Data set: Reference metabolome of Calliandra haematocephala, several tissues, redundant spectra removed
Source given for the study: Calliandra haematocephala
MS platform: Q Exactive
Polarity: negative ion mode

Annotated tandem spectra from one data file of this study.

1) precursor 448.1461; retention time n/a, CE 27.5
Dominant (> 30 %): m/z 61.9883
Minor (≤ 10 %): m/z 223.0975 [C12H15O4-] 59.0137 125.0244 179.1076 169.0141
Annotation: The ion is best explained as C18H26NO12-.

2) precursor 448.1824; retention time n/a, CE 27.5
Dominant (> 30 %): m/z 59.0138 [C2H3O2-] 61.9883 125.0245 [C6H5O3-]
Intermediate (10–30 %): m/z 135.0452 [C8H7O2-] 169.0143 [C7H5O5-] 89.0244 [C3H5O3-] 71.0138 [C3H3O2-]
Minor (≤ 10 %): m/z 60.0172 259.0607 313.0566 101.0245 [C4H5O3-] 177.0191 [C9H5O4-] 269.0455 406.2161 119.0349 [C4H7O4-] 179.0551 113.0242 [C5H5O3-] 287.0563 167.0347 [C8H7O4-] 57.0345 [C3H5O-] 151.0038 161.0457 [C6H9O5-] 243.0296 [C13H7O5-] 123.0085 85.0295 107.0139 137.0238 73.0295
Annotation: Precursor ion composition C19H30NO11-; no structure assigned.

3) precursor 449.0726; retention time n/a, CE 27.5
Dominant (> 30 %): m/z 316.0222 [C15H8O8-•] 449.0719 [C20H17O12- precursor] 271.0246
Intermediate (10–30 %): m/z 317.0287 287.0196
Minor (≤ 10 %): m/z 178.9983 259.0244 [C13H7O6-] 151.0035 214.0273 242.0219 270.0165 59.0138 61.9883 125.0247 243.0296 [C13H7O5-] 124.0166 137.0245 [C7H5O3-] 288.0249 272.0279 169.0145 107.0137 164.0116 318.0334 71.0138 163.0038 152.0107 203.0348 109.0293
Annotation: Myricetin-3-O-xyloside, C20H18O12, [M-H]-, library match (level 2). SMILES O=c1c(OC2OCC(O)C(O)C2O)c(-c2cc(O)c(O)c(O)c2)oc2cc(O)cc(O)c12 A positional isomer or stereoisomer could give the same spectrum.

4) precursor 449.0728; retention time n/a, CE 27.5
Dominant (> 30 %): m/z 316.0223 [C15H8O8-•] 449.0703 [C20H17O12- precursor] 271.0249
Intermediate (10–30 %): m/z 317.0286 287.0198 59.0145 151.0038
Minor (≤ 10 %): m/z 259.0246 [C13H7O6-] 178.9986 125.0246 269.0457 61.9890 270.0176 214.0271 242.0218 152.0117 169.0144 71.0147 243.0296 [C13H7O5-] 272.0280 107.0139 288.0247 137.0248 [C7H5O3-] 161.0460 389.2191 124.0167 177.0194 89.0254
Annotation: [M-H]- of C20H18O12. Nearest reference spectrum Myricetin-3-O-xyloside, C1(Oc2c(-c3cc(O)c(O)c(O)c3)oc3cc(O)cc(O)c3c2=O)OCC(O)C(O)C1O; the fit is partial, so an isomer is as likely. Compound class: Phenylpropanoids and polyketides > Flavonoids.

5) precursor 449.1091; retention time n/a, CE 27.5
Dominant (> 30 %): m/z 269.0454 [C15H9O5-] 151.0037 449.1154 152.0116 [C7H4O4-•] 59.0138 [C2H3O2-] 316.0224 [C15H8O8-•]
Intermediate (10–30 %): m/z 178.9986 125.0244 [C6H5O3-] 389.2183 71.0138 [C3H3O2-] 107.0139 61.9883 65.0033 [C4HO-] 101.0245 [C4H5O3-] 271.0247 83.0138 [C4H3O2-] 161.0455 [C6H9O5-]
Minor (≤ 10 %): m/z 63.0240 [C5H3-] 169.0141 [C7H5O5-] 89.0244 [C3H5O3-] 270.0486 113.0243 [C5H5O3-] 85.0295 [C4H5O2-] 124.0165 287.0192 135.0456 [C8H7O2-] 57.0345 [C3H5O-] 73.0295 [C3H5O2-]
Annotation: Ion formula C21H21O11-; adduct and structure open.

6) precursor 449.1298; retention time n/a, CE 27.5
Dominant (> 30 %): m/z 449.1297 [C18H25O13- precursor] 169.0141 [C7H5O5-]
Intermediate (10–30 %): m/z 125.0244 [C6H5O3-] 123.0089
Minor (≤ 10 %): m/z 151.0035 271.0457 [C11H11O8-] 59.0138 [C2H3O2-] 71.0138 [C3H3O2-] 107.0139 211.0245 [C9H7O6-] 139.0036 101.0244 [C4H5O3-] 168.0063 [C7H4O5-•] 89.0245 [C3H5O3-] 313.0560 [C13H13O9-] 135.0663 [C5H11O4-] 140.0115 95.0140 [C5H3O2-] 113.0243 [C5H5O3-] 85.0295 [C4H5O2-] 141.0191 [C6H5O4-] 170.0172 124.0167 83.0138 [C4H3O2-] 111.0090 136.9881 79.0189 153.0194
Annotation: Ion formula C18H25O13-; adduct and structure open.

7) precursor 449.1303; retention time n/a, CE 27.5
Dominant (> 30 %): m/z 449.1297 [C18H25O13- precursor] 169.0143 [C7H5O5-] 125.0245 [C6H5O3-]
Intermediate (10–30 %): m/z 123.0089 59.0138 [C2H3O2-]
Minor (≤ 10 %): m/z 151.0039 271.0457 [C11H11O8-] 71.0138 [C3H3O2-] 211.0247 [C9H7O6-] 107.0140 89.0246 [C3H5O3-] 168.0065 [C7H4O5-•] 101.0244 [C4H5O3-] 139.0033 313.0570 [C13H13O9-] 113.0246 [C5H5O3-] 85.0296 [C4H5O2-] 140.0112 387.0928 [C16H19O11-] 95.0138 [C5H3O2-] 126.0278 111.0087 [C5H3O3-] 61.9881 124.0167 136.9877 288.0883 167.0347 [C8H7O4-] 272.0500
Annotation: Ion formula C18H25O13-; adduct and structure open.

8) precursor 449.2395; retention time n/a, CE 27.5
Dominant (> 30 %): m/z 59.0138 [C2H3O2-] 389.2177 [C19H33O8-] 71.0138 [C3H3O2-] 101.0245 [C4H5O3-] 89.0245 [C3H5O3-]
Intermediate (10–30 %): m/z 161.0455 [C6H9O5-] 113.0245 [C5H5O3-] 125.0245 [C6H5O3-] 169.0141 [C7H5O5-] 85.0294 [C4H5O2-] 61.9883 96.9601 73.0295 [C3H5O2-]
Minor (≤ 10 %): m/z 119.0348 [C4H7O4-] 313.0562 449.2391 [C21H37O10- precursor] 390.2234 83.0138 [C4H3O2-] 227.1654 [C13H23O3-] 125.0972 [C8H13O-] 183.1394 [C11H19O2-] 151.0037 87.0087 [C3H3O3-] 179.0562 [C6H11O6-] 95.0138 [C5H3O2-] 99.0087 [C4H3O3-] 135.0453 [C8H7O2-] 123.0089
Annotation: Ion formula C21H37O10-; adduct and structure open.

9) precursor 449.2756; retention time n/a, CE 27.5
Dominant (> 30 %): m/z 449.2755 [C22H41O9- precursor]
Intermediate (10–30 %): m/z 287.2227 [C16H31O4-] 59.0138 [C2H3O2-] 287.1402
Minor (≤ 10 %): m/z 71.0138 [C3H3O2-] 169.0143 [C7H5O5-] 125.0244 [C6H5O3-] 101.0246 [C4H5O3-] 85.0296 [C4H5O2-] 96.9602 431.2638 61.9883 113.0243 [C5H5O3-] 73.0294 [C3H5O2-] 83.0139 [C4H3O2-] 124.0768 87.0088 [C3H3O3-] 89.0246 [C3H5O3-] 288.2261 99.0088 [C4H3O3-] 95.0139 [C5H3O2-] 269.2120 [C16H29O3-] 329.1504 55.0187 [C3H3O-] 72.9929 [C2HO3-] 111.0088 [C5H3O3-] 213.1499 [C12H21O3-] 57.0345 [C3H5O-]
Annotation: Ion formula C22H41O9-; adduct and structure open.

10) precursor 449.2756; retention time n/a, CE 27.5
Dominant (> 30 %): m/z 449.2756 [C22H41O9- precursor]
Intermediate (10–30 %): m/z 287.2227 [C16H31O4-] 59.0138 [C2H3O2-]
Minor (≤ 10 %): m/z 71.0138 [C3H3O2-] 101.0245 [C4H5O3-] 61.9883 85.0295 [C4H5O2-] 431.2651 [C22H39O8-] 287.1398 113.0245 [C5H5O3-] 125.0244 [C6H5O3-] 73.0295 [C3H5O2-] 83.0138 [C4H3O2-] 89.0246 [C3H5O3-] 288.2260 96.9601 169.0148 [C7H5O5-] 87.0089 [C3H3O3-] 57.0344 [C3H5O-] 99.0088 [C4H3O3-] 124.0768 72.9931 [C2HO3-] 269.2122 [C16H29O3-] 111.0085 [C5H3O3-] 95.0137 [C5H3O2-] 55.0187 285.2071 432.2712
Annotation: Ion formula C22H41O9-; adduct and structure open.

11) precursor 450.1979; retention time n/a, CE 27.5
Dominant (> 30 %): m/z 61.9883
Intermediate (10–30 %): m/z 169.0142 [C7H5O5-]
Minor (≤ 10 %): m/z 125.0246 [C6H5O3-] 59.0138 [C2H3O2-] 137.0242 313.0569 151.0034 88.9881 93.0347 71.0138 113.0245 101.0245 107.0139 123.0092 85.0297 237.0411 83.0140 89.0246 108.0455 139.0040
Annotation: Precursor ion composition C19H32NO11-; no structure assigned.

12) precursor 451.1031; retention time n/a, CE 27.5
Dominant (> 30 %): m/z 125.0245 [C6H5O3-] 305.0664 [C15H13O7-] 96.9602 137.0244 [C7H5O3-] 165.0193 [C8H5O4-]
Intermediate (10–30 %): m/z 59.0138 [C2H3O2-] 119.0503 [C8H7O-] 161.0247 [C9H5O3-] 145.0294 [C9H5O2-] 451.1068 [C24H19O9- precursor] 217.0141 357.0616 [C18H13O8-] 167.0351 [C8H7O4-] 57.0344 [C3H5O-] 269.0817 [C16H13O4-] 163.0401 [C9H7O3-] 109.0296 [C6H5O2-] 189.0195 179.0351 [C9H7O4-] 139.0403 [C7H7O3-] 61.9883
Minor (≤ 10 %): m/z 93.0347 [C6H5O-] 177.0192 [C9H5O4-] 311.0562 [C17H11O6-] 285.0754 71.0140 [C3H3O2-] 306.0702 281.0820 [C17H13O4-]
Annotation: Ion formula C24H19O9-; adduct and structure open.
